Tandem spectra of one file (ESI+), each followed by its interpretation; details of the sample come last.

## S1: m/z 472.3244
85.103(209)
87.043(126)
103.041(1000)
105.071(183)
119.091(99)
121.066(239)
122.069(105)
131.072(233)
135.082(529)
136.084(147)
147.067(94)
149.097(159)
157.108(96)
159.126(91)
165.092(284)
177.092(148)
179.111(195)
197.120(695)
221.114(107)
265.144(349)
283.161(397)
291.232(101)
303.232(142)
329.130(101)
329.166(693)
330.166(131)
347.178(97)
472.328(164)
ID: Ion formula C25H46NO7+; adduct and structure open. (p = 0.96). Retention time: 249 s.

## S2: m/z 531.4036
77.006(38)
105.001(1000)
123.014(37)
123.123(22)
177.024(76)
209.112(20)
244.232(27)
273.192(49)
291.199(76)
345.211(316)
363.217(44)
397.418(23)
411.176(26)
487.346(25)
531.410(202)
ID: Likely formula C30H58O5S ([M+H]+, ion C30H59O5S+). (p = 0.95). Retention time: 348 s.
Candidates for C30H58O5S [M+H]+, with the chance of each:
- Didodecyl 3,3'-sulphinylbispropionate, CCCCCCCCCCCCOC(=O)CC[S+]([O-])CCC(=O)OCCCCCCCCCCCC: 0.44
- CCCCCCCCCCCCOC(=O)CCSCCC(=O)OCCCCCCC(O)CCCCC: 0.04
- CCCCCCCCCCCCOC(=O)CCSCC(O)C(=O)OCCCCCCCCCCCC: 0.03
- CCCCCCCCCCCCOC(=O)CCSCCC(=O)OCCCCCCCCCCCCO (in silico): 0.03
- something else: 0.46

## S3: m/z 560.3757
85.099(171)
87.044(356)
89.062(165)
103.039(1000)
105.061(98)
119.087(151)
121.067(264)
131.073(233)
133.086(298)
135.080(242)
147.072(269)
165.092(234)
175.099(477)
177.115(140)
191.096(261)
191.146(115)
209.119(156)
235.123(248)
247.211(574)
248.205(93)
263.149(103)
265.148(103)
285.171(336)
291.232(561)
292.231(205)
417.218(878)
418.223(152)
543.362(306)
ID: Ion formula C29H54NO9+; adduct and structure open. (p = 0.97). Retention time: 247 s.

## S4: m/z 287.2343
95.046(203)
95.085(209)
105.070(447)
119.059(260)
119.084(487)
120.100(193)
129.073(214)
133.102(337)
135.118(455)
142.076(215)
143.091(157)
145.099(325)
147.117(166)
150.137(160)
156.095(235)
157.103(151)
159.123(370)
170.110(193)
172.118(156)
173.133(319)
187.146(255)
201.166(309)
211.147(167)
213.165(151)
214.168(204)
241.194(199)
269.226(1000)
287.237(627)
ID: Ion formula C20H31O+; adduct and structure open. (p = 0.92). Retention time: 167 s.

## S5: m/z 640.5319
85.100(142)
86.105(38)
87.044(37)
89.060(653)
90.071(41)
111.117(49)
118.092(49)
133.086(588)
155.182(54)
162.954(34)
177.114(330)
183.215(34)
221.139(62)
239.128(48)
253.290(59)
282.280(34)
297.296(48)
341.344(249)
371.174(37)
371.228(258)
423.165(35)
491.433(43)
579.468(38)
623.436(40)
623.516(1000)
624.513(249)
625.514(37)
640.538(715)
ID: Likely formula C34H70O9 ([M+NH4]+, ion C34H74NO9+). Likely class: Organooxygen compounds. (p = 0.94). Retention time: 320 s.
Candidates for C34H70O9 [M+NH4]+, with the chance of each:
- CCCCCCCCCCCCCCCCCCOCCOCCOCCOCCOCCOCCOCCOCCO: 0.43
- something else: 0.57

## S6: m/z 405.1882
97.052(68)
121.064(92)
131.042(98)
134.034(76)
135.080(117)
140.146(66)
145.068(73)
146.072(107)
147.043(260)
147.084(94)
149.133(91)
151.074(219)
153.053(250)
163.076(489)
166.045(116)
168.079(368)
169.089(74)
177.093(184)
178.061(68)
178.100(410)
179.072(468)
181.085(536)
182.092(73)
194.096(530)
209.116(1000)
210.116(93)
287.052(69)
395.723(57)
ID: Ion formula C22H29O7+; adduct and structure open. (p = 0.91). Retention time: 158 s.

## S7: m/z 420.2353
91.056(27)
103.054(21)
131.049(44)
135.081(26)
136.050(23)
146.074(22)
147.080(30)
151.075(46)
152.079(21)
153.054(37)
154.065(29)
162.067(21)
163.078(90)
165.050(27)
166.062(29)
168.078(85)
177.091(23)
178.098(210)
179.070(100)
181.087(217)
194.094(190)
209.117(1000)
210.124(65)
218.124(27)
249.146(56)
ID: Likely formula C23H30O6 ([M+NH4]+, ion C23H34NO6+). Likely class: Benzene and substituted derivatives. (p = 0.94). Retention time: 225 s.
Candidates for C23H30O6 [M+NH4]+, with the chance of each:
- C=CCc1cc(OC)c(OC(C)Cc2cc(OC)c(OC)c(OC)c2)c(OC)c1: 0.22
- CC=Cc1cc(OC)c(OC(C)Cc2ccc(OC)c(OC)c2OC)c(OC)c1: 0.04
- C=CCOc1c(OC)cc(C(C)Cc2cc(OC)c(OC)c(OC)c2)cc1OC: 0.03
- something else: 0.71

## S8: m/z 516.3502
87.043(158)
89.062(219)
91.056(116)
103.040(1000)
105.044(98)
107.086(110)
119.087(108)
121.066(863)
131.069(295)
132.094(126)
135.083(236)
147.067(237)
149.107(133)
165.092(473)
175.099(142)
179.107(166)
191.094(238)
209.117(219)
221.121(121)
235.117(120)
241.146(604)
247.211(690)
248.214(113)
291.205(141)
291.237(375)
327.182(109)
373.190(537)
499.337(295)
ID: Ion formula C27H50NO8+; adduct and structure open. (p = 0.98). Retention time: 248 s.

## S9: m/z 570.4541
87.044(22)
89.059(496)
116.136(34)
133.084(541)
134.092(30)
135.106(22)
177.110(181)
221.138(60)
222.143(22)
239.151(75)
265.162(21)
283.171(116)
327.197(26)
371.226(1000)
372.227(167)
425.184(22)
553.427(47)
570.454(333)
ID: Likely formula C29H60O9 ([M+NH4]+, ion C29H64NO9+). (p = 0.92). Retention time: 263 s.
Candidates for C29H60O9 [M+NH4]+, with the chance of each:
- CCCCCCCCCCCC(C)OCCOCCOCCOCCOCCOCCOCCOCCO: 0.23
- CCCCCCCCCCCCCOCCOCCOCCOCCOCCOCCOCCOCCO: 0.06
- CCCCCCC(CCCCCC)OCCOCCOCCOCCOCCOCCOCCOCCO (in silico): 0.03
- something else: 0.68

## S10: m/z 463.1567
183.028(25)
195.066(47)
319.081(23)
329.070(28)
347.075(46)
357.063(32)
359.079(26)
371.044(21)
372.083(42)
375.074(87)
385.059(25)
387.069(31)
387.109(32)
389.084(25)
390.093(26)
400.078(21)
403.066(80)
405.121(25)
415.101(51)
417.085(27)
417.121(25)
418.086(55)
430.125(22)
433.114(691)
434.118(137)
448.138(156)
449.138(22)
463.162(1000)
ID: Likely formula C23H26O10 ([M+H]+, ion C23H27O10+). (p = 0.94). Retention time: 203 s.
Candidates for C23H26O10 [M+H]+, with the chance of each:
- Exoticin, COc1cc(-c2oc3c(OC)c(OC)c(OC)c(OC)c3c(=O)c2OC)cc(OC)c1OC: 0.13
- Purpurascenin, COc1cc(OC)c(-c2oc3c(OC)c(OC)c(OC)c(OC)c3c(=O)c2OC)cc1OC: 0.05
- something else: 0.82

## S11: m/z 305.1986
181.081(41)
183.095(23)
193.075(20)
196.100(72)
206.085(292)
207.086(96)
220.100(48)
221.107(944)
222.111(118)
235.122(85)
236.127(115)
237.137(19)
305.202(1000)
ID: Ion formula C21H25N2+; adduct and structure open. (p = 0.98). Retention time: 182 s.

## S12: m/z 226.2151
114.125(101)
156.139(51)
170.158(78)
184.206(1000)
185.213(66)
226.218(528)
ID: Ion formula C14H28NO+; adduct and structure open. (p = 0.99). Retention time: 175 s.

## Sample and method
Mass spectrometer: Maxis II HD Bruker q-TOF
Run type: standard
Material: [4-(1-acetyloxyprop-2-enyl)-2-methoxyphenyl] 2-methylpropanoate
Study: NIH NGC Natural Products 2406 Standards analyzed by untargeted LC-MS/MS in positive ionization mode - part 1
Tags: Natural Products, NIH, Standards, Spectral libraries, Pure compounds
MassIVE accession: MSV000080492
